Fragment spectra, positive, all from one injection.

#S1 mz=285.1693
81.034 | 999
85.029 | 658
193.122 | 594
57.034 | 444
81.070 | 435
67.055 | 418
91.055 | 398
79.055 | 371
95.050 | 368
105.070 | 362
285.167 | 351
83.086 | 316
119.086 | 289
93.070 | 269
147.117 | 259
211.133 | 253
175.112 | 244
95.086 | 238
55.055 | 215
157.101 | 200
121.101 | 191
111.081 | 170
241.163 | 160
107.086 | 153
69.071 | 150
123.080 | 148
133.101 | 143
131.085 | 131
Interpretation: Ion C15H25O5+, likely [M+H]+ of C15H24O5; structure open. Collision energy 27.5.
Chance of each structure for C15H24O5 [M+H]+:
- O=C(CCCCCCCc1ccco1)OCC(O)CO (in silico) (0.11)
- CCC=CCC1C(=O)CCC1CC(=O)OCC(O)CO (0.10)
- none of these (0.79)
Assigned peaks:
- m/z 55.055 C4H7+
- m/z 57.034 C3H5O+
- m/z 67.055 C5H7+
- m/z 69.071 C5H9+
- m/z 79.055 C6H7+
- m/z 81.034 C5H5O+
- m/z 81.070 C6H9+
- m/z 83.086 C6H11+
- m/z 85.029 C4H5O2+
- m/z 91.055 C7H7+
- m/z 93.070 C7H9+
- m/z 95.050 C6H7O+
- m/z 95.086 C7H11+
- m/z 105.070 C8H9+
- m/z 107.086 C8H11+
- m/z 111.081 C7H11O+
- m/z 119.086 C9H11+
- m/z 121.101 C9H13+
- m/z 123.080 C8H11O+
- m/z 131.085 C10H11+
- m/z 133.101 C10H13+
- m/z 147.117 C11H15+
- m/z 157.101 C12H13+
- m/z 175.112 C12H15O+
- m/z 193.122 C12H17O2+ loss of C3H8O3
- m/z 211.133 C12H19O3+ loss of C3H6O2
- m/z 285.167 C15H25O5+ (precursor)

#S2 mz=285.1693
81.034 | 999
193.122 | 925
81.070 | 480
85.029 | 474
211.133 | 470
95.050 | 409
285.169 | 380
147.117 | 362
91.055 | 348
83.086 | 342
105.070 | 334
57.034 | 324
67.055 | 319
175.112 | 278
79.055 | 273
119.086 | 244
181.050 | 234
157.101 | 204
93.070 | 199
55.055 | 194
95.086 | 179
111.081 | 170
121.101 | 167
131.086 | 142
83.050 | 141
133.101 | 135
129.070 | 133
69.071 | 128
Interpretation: Ion C15H25O5+, likely [M+H]+ of C15H24O5; structure open. Collision energy 27.5.
Chance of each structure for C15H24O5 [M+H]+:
- O=C(CCCCCCCc1ccco1)OCC(O)CO (in silico) (0.11)
- CCC=CCC1C(=O)CCC1CC(=O)OCC(O)CO (0.10)
- none of these (0.79)
Assigned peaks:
- m/z 55.055 C4H7+
- m/z 57.034 C3H5O+
- m/z 67.055 C5H7+
- m/z 69.071 C5H9+
- m/z 79.055 C6H7+
- m/z 81.034 C5H5O+
- m/z 81.070 C6H9+
- m/z 83.050 C5H7O+
- m/z 83.086 C6H11+
- m/z 85.029 C4H5O2+
- m/z 91.055 C7H7+
- m/z 93.070 C7H9+
- m/z 95.050 C6H7O+
- m/z 95.086 C7H11+
- m/z 105.070 C8H9+
- m/z 111.081 C7H11O+
- m/z 119.086 C9H11+
- m/z 121.101 C9H13+
- m/z 129.070 C10H9+
- m/z 131.086 C10H11+
- m/z 133.101 C10H13+
- m/z 147.117 C11H15+
- m/z 157.101 C12H13+
- m/z 175.112 C12H15O+
- m/z 193.122 C12H17O2+ loss of C3H8O3
- m/z 211.133 C12H19O3+ loss of C3H6O2
- m/z 285.169 C15H25O5+ (precursor)

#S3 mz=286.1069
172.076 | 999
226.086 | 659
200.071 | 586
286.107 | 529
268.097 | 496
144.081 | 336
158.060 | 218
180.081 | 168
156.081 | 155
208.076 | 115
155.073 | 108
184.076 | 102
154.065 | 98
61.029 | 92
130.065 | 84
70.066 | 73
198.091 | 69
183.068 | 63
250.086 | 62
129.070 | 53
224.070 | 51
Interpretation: Composition C16H16NO4+; not identified further. Collision energy 27.5.
Assigned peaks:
- m/z 61.029 C2H5O2+
- m/z 70.066 C4H8N+
- m/z 129.070 C10H9+
- m/z 130.065 C9H8N+
- m/z 144.081 C10H10N+
- m/z 154.065 C11H8N+
- m/z 155.073 C11H9N+•
- m/z 156.081 C11H10N+
- m/z 158.060 C10H8NO+
- m/z 172.076 C11H10NO+
- m/z 180.081 C13H10N+
- m/z 184.076 C12H10NO+
- m/z 198.091 C13H12NO+ loss of C3H4O3
- m/z 200.071 C12H10NO2+ loss of C4H6O2
- m/z 208.076 C14H10NO+ loss of C2H6O3
- m/z 226.086 C14H12NO2+ loss of C2H4O2
- m/z 250.086 C16H12NO2+ loss of 2 H2O
- m/z 268.097 C16H14NO3+ loss of H2O
- m/z 286.107 C16H16NO4+ (precursor)

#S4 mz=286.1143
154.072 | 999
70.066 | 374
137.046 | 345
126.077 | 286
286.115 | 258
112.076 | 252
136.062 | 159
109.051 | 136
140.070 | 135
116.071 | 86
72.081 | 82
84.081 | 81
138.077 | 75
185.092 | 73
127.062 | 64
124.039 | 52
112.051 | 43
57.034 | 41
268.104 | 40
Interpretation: Ion C10H16N5O5+, likely [M+H]+ of C10H15N5O5; structure open. Collision energy 27.5.
Chance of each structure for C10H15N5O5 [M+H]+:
- Nc1ncnc(NC2OC(CO)C(O)C2O)c1NC=O (0.04)
- Nc1ncnc2c1NC(O)N2C1OC(CO)C(O)C1O (0.04)
- N=C1C2N=CN(C3OC(CO)C(O)C3O)C2N=CN1O (0.03)
- none of these (0.89)
Assigned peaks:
- m/z 57.034 C3H5O+
- m/z 70.066 C4H8N+
- m/z 72.081 C4H10N+
- m/z 84.081 C5H10N+
- m/z 109.051 C4H5N4+
- m/z 112.051 C4H6N3O+
- m/z 112.076 C6H10NO+
- m/z 116.071 C5H10NO2+
- m/z 124.039 C6H6NO2+
- m/z 127.062 C4H7N4O+
- m/z 140.070 C7H10NO2+
- m/z 154.072 C5H8N5O+
- m/z 185.092 C8H13N2O3+
- m/z 268.104 C10H14N5O4+ loss of H2O
- m/z 286.115 C10H16N5O5+ (precursor)

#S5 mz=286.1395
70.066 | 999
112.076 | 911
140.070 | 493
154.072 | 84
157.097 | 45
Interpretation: Ion C12H20N3O5+, likely [M+H]+ of C12H19N3O5; structure open. Likely class: Carboxylic acids and derivatives. Collision energy 27.5.
Chance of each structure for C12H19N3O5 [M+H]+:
- CC(=O)N1CCCC1C(=O)NC(CCC(N)=O)C(=O)O (in silico) (0.15)
- none of these (0.85)
Assigned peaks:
- m/z 70.066 C4H8N+
- m/z 112.076 C6H10NO+
- m/z 140.070 C7H10NO2+
- m/z 154.072 C4H12NO5+
- m/z 157.097 C7H13N2O2+

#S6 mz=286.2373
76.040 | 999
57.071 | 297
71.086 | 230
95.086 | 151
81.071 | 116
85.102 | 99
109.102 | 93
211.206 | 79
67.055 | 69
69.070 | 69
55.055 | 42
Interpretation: Gly-C14:0, CCCCCCCCCCCCCC(=O)NCC(=O)O or a close isomer (C16H31NO3, [M+H]+). Likely class: Carboxylic acids and derivatives. Collision energy 27.5.
Chance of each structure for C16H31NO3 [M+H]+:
- Gly-C14:0, CCCCCCCCCCCCCC(=O)NCC(=O)O (0.99)
- none of these (0.01)
Assigned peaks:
- m/z 55.055 C4H7+
- m/z 57.071 C4H9+
- m/z 67.055 C5H7+
- m/z 69.070 C5H9+
- m/z 71.086 C5H11+
- m/z 76.040 C2H6NO2+
- m/z 81.071 C6H9+
- m/z 85.102 C6H13+
- m/z 95.086 C7H11+
- m/z 109.102 C8H13+
- m/z 211.206 C14H27O+ loss of C2H5NO2

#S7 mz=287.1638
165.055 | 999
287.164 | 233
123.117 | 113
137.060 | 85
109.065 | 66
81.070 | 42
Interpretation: Composition C18H23O3+; not identified further. Collision energy 27.5.
Assigned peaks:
- m/z 81.070 C6H9+
- m/z 109.065 C7H9O+
- m/z 123.117 C9H15+
- m/z 137.060 C8H9O2+
- m/z 165.055 C9H9O3+
- m/z 287.164 C18H23O3+ (precursor)

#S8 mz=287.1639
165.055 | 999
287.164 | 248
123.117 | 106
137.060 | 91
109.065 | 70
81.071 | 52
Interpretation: Composition C18H23O3+; not identified further. Collision energy 27.5.
Assigned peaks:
- m/z 81.071 C6H9+
- m/z 109.065 C7H9O+
- m/z 123.117 C9H15+
- m/z 137.060 C8H9O2+
- m/z 165.055 C9H9O3+
- m/z 287.164 C18H23O3+ (precursor)

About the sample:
Study organism: Passiflora edulis
Acquired on: Q Exactive
Study: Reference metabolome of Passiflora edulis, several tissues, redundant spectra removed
